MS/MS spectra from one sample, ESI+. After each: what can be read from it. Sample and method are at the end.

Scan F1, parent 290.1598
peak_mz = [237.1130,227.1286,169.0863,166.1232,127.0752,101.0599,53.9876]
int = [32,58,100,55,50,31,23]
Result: Composition C13H24NO6+; not identified further. Eluted at 63 s. Collision energy 30.
Fragment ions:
- 169.0863: C9H13O3+ loss of C4H11NO3
- 166.1232: C10H16NO+ loss of C3H8O5
- 127.0752: C7H11O2+ loss of C6H13NO4
- 101.0599: C5H9O2+ loss of C8H15NO4

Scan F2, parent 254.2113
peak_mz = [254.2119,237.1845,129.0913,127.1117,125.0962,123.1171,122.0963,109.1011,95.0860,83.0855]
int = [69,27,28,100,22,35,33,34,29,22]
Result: Composition C15H28NO2+; not identified further. Eluted at 63 s. Collision energy 30.
Fragment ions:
- 254.2119: C15H28NO2+ precursor
- 237.1845: C15H25O2+ loss of NH3
- 129.0913: C7H13O2+ loss of C8H15N
- 127.1117: C8H15O+ loss of C7H13NO
- 125.0962: C8H13O+ loss of C7H15NO
- 123.1171: C9H15+ loss of C6H13NO2
- 109.1011: C8H13+ loss of C7H15NO2
- 95.0860: C7H11+ loss of C8H17NO2
- 83.0855: C6H11+ loss of C9H17NO2

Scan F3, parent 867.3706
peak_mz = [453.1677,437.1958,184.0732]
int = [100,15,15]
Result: No confident match or formula. Eluted at 64 s. Collision energy 30.

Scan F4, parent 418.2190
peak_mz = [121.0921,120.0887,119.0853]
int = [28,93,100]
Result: No annotation. Eluted at 64 s. Collision energy 30.

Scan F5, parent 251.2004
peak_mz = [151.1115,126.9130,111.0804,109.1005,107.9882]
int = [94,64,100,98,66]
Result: Composition C16H27O2+; not identified further. Eluted at 64 s. Collision energy 30.
Structure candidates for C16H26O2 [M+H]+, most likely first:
- CC1=C2CC(C(C)(C)CO)CCC2(C)CCC1=O, p=0.09
- 4-(2-cyclopentylethyl)-3-(cyclopentylmethyl)oxetan-2-one, O=C1OC(CCC2CCCC2)C1CC1CCCC1, p=0.06
- none of these, p=0.85
Fragment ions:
- 151.1115: C10H15O+ loss of C6H12O
- 111.0804: C7H11O+ loss of C9H16O
- 109.1005: C8H13+ loss of C8H14O2

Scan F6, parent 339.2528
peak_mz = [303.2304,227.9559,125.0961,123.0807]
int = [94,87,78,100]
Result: Composition C20H35O4+; not identified further. Eluted at 64 s. Collision energy 30.
Structure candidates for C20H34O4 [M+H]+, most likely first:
- CC(C)=CCC(=O)C(C)CCCC1(C)OCC2(CCO)CCC1O2, p=0.26
- C=C1CCC(C(C)C)C=CC(C)(O)CC(O)C(O)C2(C)CCC1O2, p=0.08
- none of these, p=0.66
Fragment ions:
- 303.2304: C20H31O2+ loss of 2 H2O
- 125.0961: C8H13O+
- 123.0807: C8H11O+

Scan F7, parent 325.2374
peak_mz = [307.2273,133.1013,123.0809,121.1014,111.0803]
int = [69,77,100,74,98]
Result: Composition C19H33O4+; not identified further. Eluted at 64 s. Collision energy 30.
Fragment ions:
- 133.1013: C10H13+ loss of C9H20O4
- 123.0809: C8H11O+
- 121.1014: C9H13+
- 111.0803: C7H11O+

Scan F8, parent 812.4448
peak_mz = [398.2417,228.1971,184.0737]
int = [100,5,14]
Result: No annotation. Eluted at 64 s. Collision energy 30.

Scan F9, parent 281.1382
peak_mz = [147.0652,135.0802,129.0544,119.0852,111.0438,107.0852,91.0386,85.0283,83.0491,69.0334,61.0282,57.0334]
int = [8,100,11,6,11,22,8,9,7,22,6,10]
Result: Composition C15H21O5+; not identified further. Eluted at 65 s. Collision energy 30.
Structure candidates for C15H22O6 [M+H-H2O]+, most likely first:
- Cc1ccc(C2OC(CO)C(O)C(C(O)CO)O2)cc1C, p=0.27
- Cc1ccc(C2OCC(O)C(C(O)C(O)CO)O2)cc1C, p=0.09
- Cc1ccc(C2OCC(O)C(C(O)C(O)CO)O2)c(C)c1, p=0.07
- none of these, p=0.57
Fragment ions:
- 147.0652: C6H11O4+ loss of C9H10O
- 135.0802: C9H11O+ loss of C6H10O4
- 129.0544: C6H9O3+ loss of C9H12O2
- 119.0852: C9H11+ loss of C6H10O5
- 111.0438: C6H7O2+ loss of C9H14O3
- 107.0852: C8H11+ loss of C7H10O5
- 91.0386: C3H7O3+ loss of C12H14O2
- 85.0283: C4H5O2+ loss of C11H16O3
- 83.0491: C5H7O+ loss of C10H14O4
- 69.0334: C4H5O+
- 61.0282: C2H5O2+
- 57.0334: C3H5O+

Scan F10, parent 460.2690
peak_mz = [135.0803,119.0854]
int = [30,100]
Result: Formula only (level 4): ion C26H38NO6+; adduct uncertain. Eluted at 66 s. Collision energy 30.
Fragment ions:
- 135.0803: C9H11O+
- 119.0854: C9H11+

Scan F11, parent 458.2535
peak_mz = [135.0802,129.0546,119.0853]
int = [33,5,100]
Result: Formula only (level 4): ion C26H36NO6+; adduct uncertain. Eluted at 67 s. Collision energy 30.
Fragment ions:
- 135.0802: C9H11O+
- 129.0546: C6H9O3+
- 119.0853: C9H11+

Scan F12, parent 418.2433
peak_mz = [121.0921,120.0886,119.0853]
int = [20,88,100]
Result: No annotation. Eluted at 67 s. Collision energy 30.

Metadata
Acquired on: Thermo Orbitrap ID-X Tribrid
Study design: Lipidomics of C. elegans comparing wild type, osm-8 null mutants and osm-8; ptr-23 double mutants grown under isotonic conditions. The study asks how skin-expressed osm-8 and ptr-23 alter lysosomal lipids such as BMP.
Sample metadata: run type: pooled QC; method: positive mode lipidomics, C18; material: Worms; chromatography: Reversed phase; Thermo Accucore Vanquish C18+ UHPLC (100 x 2.1mm, 1.5um)
Data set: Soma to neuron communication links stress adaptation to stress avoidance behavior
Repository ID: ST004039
